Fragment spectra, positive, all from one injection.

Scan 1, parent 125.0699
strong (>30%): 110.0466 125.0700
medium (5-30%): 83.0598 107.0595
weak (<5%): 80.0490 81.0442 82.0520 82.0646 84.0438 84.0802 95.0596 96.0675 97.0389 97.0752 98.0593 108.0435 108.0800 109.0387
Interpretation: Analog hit: 2-Ethyl-3-methylpyrazine, 9CI | CCc1nccnc1C | [M+H]+ | delta +1.9793 | +O -CH2. 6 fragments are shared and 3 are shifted. Formula C6H8N2O, [M+H]+. Treat the relationship as a lead only. Elutes at 0.4 min.
Peak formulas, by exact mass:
  m/z 80.0490 C5H6N+ (loss of CH3NO)
  m/z 81.0442 C4H5N2+ (loss of C2H4O)
  m/z 82.0646 C5H8N+ (loss of HNCO)
  m/z 84.0438 C4H6NO+ (loss of C2H3N)
  m/z 95.0596 C5H7N2+ (loss of CH2O)
  m/z 97.0389 C4H5N2O+ (loss of C2H4)
  m/z 107.0595 C6H7N2+ (loss of H2O)
  m/z 108.0435 C6H6NO+ (loss of NH3)
  m/z 109.0387 C5H5N2O+ (loss of CH4)
  m/z 110.0466 C5H6N2O+•
  m/z 125.0700 C6H9N2O+ (precursor)

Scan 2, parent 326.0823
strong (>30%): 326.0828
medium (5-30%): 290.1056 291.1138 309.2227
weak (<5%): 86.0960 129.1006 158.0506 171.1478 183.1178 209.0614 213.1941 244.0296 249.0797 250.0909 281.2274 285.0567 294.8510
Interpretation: C18H13ClFN3, [M+H]+: Midazolam or an isomer (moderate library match). Cc1ncc2n1-c1ccc(Cl)cc1C(c1ccccc1F)=NC2. Elutes at 2.9 min.
Peak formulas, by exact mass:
  m/z 244.0296 C14H8ClFN+ (loss of C4H6N2)
  m/z 249.0797 C16H10FN2+ (loss of C2H4ClN)
  m/z 285.0567 C16H11ClFN2+ (loss of C2H3N)
  m/z 290.1056 C18H13FN3+ (loss of HCl)
  m/z 291.1138 C18H14FN3+•
  m/z 326.0828 C18H14ClFN3+ (precursor)

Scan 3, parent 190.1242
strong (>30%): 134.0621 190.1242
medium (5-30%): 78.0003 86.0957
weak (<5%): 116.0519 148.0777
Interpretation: C9H20NOS+; most likely C9H19NOS as [M+H]+. No structure assigned. Estimated probability 0.87. Elutes at 3.2 min.
Peak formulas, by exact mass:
  m/z 78.0003 CH4NOS+
  m/z 86.0957 C5H12N+
  m/z 134.0621 C5H12NOS+ (loss of C4H8)
  m/z 148.0777 C6H14NOS+ (loss of C3H6)
  m/z 190.1242 C9H20NOS+ (precursor)

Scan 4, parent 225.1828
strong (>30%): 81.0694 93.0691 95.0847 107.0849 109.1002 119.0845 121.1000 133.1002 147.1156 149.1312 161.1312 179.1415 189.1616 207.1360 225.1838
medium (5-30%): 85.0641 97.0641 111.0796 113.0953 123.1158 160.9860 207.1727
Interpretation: Composition C14H25O2+; not identified further. Estimated probability 0.99. Elutes at 3.6 min.
Peak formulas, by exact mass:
  m/z 81.0694 C6H9+
  m/z 85.0641 C5H9O+
  m/z 93.0691 C7H9+
  m/z 95.0847 C7H11+
  m/z 97.0641 C6H9O+
  m/z 107.0849 C8H11+
  m/z 109.1002 C8H13+
  m/z 111.0796 C7H11O+
  m/z 113.0953 C7H13O+
  m/z 119.0845 C9H11+
  m/z 121.1000 C9H13+
  m/z 123.1158 C9H15+
  m/z 147.1156 C11H15+ (loss of C3H10O2)
  m/z 149.1312 C11H17+ (loss of C3H8O2)
  m/z 161.1312 C12H17+ (loss of C2H8O2)
  m/z 179.1415 C12H19O+ (loss of C2H6O)
  m/z 189.1616 C14H21+ (loss of 2 H2O)
  m/z 207.1727 C14H23O+ (loss of H2O)
  m/z 225.1838 C14H25O2+ (precursor)

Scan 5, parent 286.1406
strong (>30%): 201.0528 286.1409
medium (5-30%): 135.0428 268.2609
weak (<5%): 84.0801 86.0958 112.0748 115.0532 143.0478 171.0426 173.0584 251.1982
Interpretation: Composition C17H20NO3+; not identified further. Estimated probability 1.00. Elutes at 4.3 min.
Peak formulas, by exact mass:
  m/z 112.0748 C6H10NO+
  m/z 135.0428 C8H7O2+
  m/z 143.0478 C10H7O+
  m/z 171.0426 C11H7O2+
  m/z 201.0528 C12H9O3+ (loss of C5H11N)
  m/z 286.1409 C17H20NO3+ (precursor)

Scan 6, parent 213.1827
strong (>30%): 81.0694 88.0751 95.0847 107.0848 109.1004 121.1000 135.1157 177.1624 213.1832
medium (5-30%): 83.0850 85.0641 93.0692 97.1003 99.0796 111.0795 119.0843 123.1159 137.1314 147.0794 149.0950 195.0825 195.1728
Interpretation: C13H25O2+; most likely C13H24O2 as [M+H]+. No structure assigned. Estimated probability 0.93. Elutes at 4.4 min.
Peak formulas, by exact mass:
  m/z 81.0694 C6H9+
  m/z 83.0850 C6H11+
  m/z 85.0641 C5H9O+
  m/z 93.0692 C7H9+
  m/z 95.0847 C7H11+
  m/z 97.1003 C7H13+
  m/z 99.0796 C6H11O+
  m/z 107.0848 C8H11+
  m/z 109.1004 C8H13+
  m/z 111.0795 C7H11O+
  m/z 123.1159 C9H15+ (loss of C4H10O2)
  m/z 135.1157 C10H15+ (loss of C3H10O2)
  m/z 137.1314 C10H17+ (loss of C3H8O2)
  m/z 177.1624 C13H21+ (loss of 2 H2O)
  m/z 195.1728 C13H23O+ (loss of H2O)
  m/z 213.1832 C13H25O2+ (precursor)

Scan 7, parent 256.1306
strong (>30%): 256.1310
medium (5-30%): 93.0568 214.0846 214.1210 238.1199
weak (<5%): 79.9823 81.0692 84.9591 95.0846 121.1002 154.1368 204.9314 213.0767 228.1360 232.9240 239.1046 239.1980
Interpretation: C16H18NO2+; most likely C16H17NO2 as [M+H]+. No structure assigned. Estimated probability 0.84. Elutes at 4.8 min.
Peak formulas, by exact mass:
  m/z 81.0692 C6H9+
  m/z 93.0568 C6H7N+•
  m/z 95.0846 C7H11+
  m/z 121.1002 C9H13+
  m/z 213.0767 C13H11NO2+•
  m/z 214.0846 C13H12NO2+ (loss of C3H6)
  m/z 214.1210 C14H16NO+ (loss of C2H2O)
  m/z 228.1360 C15H18NO+ (loss of CO)
  m/z 238.1199 C16H16NO+ (loss of H2O)
  m/z 239.1046 C16H15O2+ (loss of NH3)
  m/z 256.1310 C16H18NO2+ (precursor)

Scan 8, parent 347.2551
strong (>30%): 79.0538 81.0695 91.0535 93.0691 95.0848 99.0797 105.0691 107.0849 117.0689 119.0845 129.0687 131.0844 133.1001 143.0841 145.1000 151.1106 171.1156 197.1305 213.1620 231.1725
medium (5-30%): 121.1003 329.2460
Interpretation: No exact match. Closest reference: FA 20:4;O ([M+H-H2O]+ 303.2319), shifted by +44.0262 (+C2H4O). 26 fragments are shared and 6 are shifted. Ion formula C22H35O3+. The scaffold is a hypothesis. Elutes at 5.7 min.
Peak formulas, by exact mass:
  m/z 79.0538 C6H7+
  m/z 81.0695 C6H9+
  m/z 91.0535 C7H7+
  m/z 93.0691 C7H9+
  m/z 95.0848 C7H11+
  m/z 99.0797 C6H11O+
  m/z 105.0691 C8H9+
  m/z 107.0849 C8H11+
  m/z 117.0689 C9H9+
  m/z 119.0845 C9H11+
  m/z 121.1003 C9H13+
  m/z 129.0687 C10H9+
  m/z 131.0844 C10H11+
  m/z 133.1001 C10H13+
  m/z 143.0841 C11H11+
  m/z 145.1000 C11H13+
  m/z 151.1106 C10H15O+
  m/z 171.1156 C13H15+
  m/z 231.1725 C16H23O+

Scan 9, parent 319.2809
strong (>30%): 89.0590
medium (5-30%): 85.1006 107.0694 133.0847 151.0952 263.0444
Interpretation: Composition C18H39O4+; not identified further. Estimated probability 0.98. Elutes at 5.8 min.
Peak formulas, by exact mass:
  m/z 85.1006 C6H13+
  m/z 107.0694 C4H11O3+
  m/z 151.0952 C6H15O4+

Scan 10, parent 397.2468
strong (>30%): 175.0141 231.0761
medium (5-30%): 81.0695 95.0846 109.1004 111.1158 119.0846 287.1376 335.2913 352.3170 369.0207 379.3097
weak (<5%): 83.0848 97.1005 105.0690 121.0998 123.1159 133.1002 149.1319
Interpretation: Composition C24H38KO2+; not identified further. This ion alone may not settle the call. Estimated probability 0.95. Elutes at 6.1 min.
Peak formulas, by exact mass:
  m/z 81.0695 C6H9+
  m/z 95.0846 C7H11+
  m/z 109.1004 C8H13+
  m/z 111.1158 C8H15+
  m/z 119.0846 C9H11+
  m/z 175.0141 C8H8KO2+
  m/z 231.0761 C12H16KO2+
  m/z 287.1376 C16H24KO2+

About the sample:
Organism or sample type: Homo sapiens
Instrument: Q Exactive
Extract: methanol-water (1:1)
Method: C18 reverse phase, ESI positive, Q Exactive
Clinical group: no disease reported
Material: tooth powder
Title: phase2 1000 teeth
Keywords: Teeth, Stains
Accession: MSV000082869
